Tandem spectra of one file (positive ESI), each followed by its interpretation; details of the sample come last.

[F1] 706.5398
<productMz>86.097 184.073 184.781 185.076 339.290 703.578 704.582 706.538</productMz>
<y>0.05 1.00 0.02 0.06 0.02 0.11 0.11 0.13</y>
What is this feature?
PC 30:0, C38H76NO8P, [M+H]+; phosphatidylcholine by its class-specific fragments. Retention 458 s.
Annotated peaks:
- 86.097 C5H12N+
- 184.073 C5H15NO4P+
- 706.538 C38H77NO8P+ precursor

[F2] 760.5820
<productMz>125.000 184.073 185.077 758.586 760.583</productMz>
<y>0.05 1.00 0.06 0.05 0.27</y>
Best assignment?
PC 34:1, C42H82NO8P, [M+H]+; phosphatidylcholine by its class-specific fragments. Only the total of carbons and double bonds is known. Retention 459 s.
Annotated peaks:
- 125.000 C2H6O4P+
- 184.073 C5H15NO4P+
- 760.583 C42H83NO8P+ precursor

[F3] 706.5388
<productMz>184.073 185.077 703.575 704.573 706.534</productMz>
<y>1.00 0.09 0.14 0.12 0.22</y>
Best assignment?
Fragments are those of a phosphatidylcholine. Mass fits PC 30:0, C38H76NO8P, as [M+H]+. Only the total of carbons and double bonds is known. Retention 459 s.
Annotated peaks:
- 184.073 C5H15NO4P+
- 706.534 C38H77NO8P+ precursor

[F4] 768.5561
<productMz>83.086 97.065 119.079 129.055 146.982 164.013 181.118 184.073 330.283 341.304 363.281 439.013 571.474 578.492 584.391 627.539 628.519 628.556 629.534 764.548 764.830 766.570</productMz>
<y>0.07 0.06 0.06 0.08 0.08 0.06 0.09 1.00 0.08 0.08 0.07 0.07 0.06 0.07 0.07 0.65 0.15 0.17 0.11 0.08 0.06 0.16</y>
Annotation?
Composition C43H79NO8P+; not identified further. Class: Glycerophospholipids. Retention 459 s.
Annotated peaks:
- 83.086 C6H11+
- 97.065 C6H9O+
- 129.055 C6H9O3+
- 184.073 C5H15NO4P+
- 341.304 C21H41O3+
- 571.474 C37H63O4+

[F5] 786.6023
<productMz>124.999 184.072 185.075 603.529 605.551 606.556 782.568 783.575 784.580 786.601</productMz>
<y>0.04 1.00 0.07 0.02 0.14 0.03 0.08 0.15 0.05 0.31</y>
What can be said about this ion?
Lipid: PC 36:2 (C44H84NO8P, [M+H]+). Retention 460 s.
Annotated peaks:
- 184.072 C5H15NO4P+
- 605.551 C39H73O4+
- 786.601 C44H85NO8P+ precursor

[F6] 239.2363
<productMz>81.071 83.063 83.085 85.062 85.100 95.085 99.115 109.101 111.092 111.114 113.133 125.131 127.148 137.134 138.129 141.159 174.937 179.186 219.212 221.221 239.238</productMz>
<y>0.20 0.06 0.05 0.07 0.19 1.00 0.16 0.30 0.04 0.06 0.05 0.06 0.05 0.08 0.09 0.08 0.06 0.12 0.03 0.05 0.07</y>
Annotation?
Composition C16H31O+; not identified further. Class: Fatty Acyls. Possibly formed in the source. Retention 462 s.
Annotated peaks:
- 81.071 C6H9+
- 83.085 C6H11+
- 85.100 C6H13+
- 95.085 C7H11+
- 109.101 C8H13+
- 113.133 C8H17+
- 125.131 C9H17+
- 127.148 C9H19+
- 239.238 C16H31O+ precursor

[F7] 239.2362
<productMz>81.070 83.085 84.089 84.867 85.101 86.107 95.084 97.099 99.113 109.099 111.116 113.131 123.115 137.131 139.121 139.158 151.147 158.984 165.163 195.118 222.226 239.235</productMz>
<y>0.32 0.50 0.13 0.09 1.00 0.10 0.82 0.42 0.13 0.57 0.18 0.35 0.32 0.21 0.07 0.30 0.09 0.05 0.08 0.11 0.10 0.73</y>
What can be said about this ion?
Composition C16H31O+; not identified further. Class: Fatty Acyls. Possibly formed in the source. Retention 463 s.
Annotated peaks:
- 81.070 C6H9+
- 83.085 C6H11+
- 85.101 C6H13+
- 95.084 C7H11+
- 111.116 C8H15+
- 113.131 C8H17+
- 123.115 C9H15+
- 137.131 C10H17+
- 151.147 C11H19+ (loss of C5H12O)
- 165.163 C12H21+ (loss of C4H10O)
- 239.235 C16H31O+ precursor

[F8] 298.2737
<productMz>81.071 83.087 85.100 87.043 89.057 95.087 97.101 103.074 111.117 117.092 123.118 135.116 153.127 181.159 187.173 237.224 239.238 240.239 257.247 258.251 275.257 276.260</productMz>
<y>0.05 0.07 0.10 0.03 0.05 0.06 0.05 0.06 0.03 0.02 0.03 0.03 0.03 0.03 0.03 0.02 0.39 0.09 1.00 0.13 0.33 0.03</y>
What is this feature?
Composition C18H36NO2+; not identified further. Retention 464 s.
Annotated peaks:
- 81.071 C6H9+
- 83.087 C6H11+
- 85.100 C6H13+
- 97.101 C7H13+
- 103.074 C5H11O2+
- 239.238 C16H31O+ (loss of C2H5NO)
- 257.247 C16H33O2+ (loss of C2H3N)

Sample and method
Sample origin: Mus musculus
Acquired on: maXis
Dataset: CalTech murine model autism study
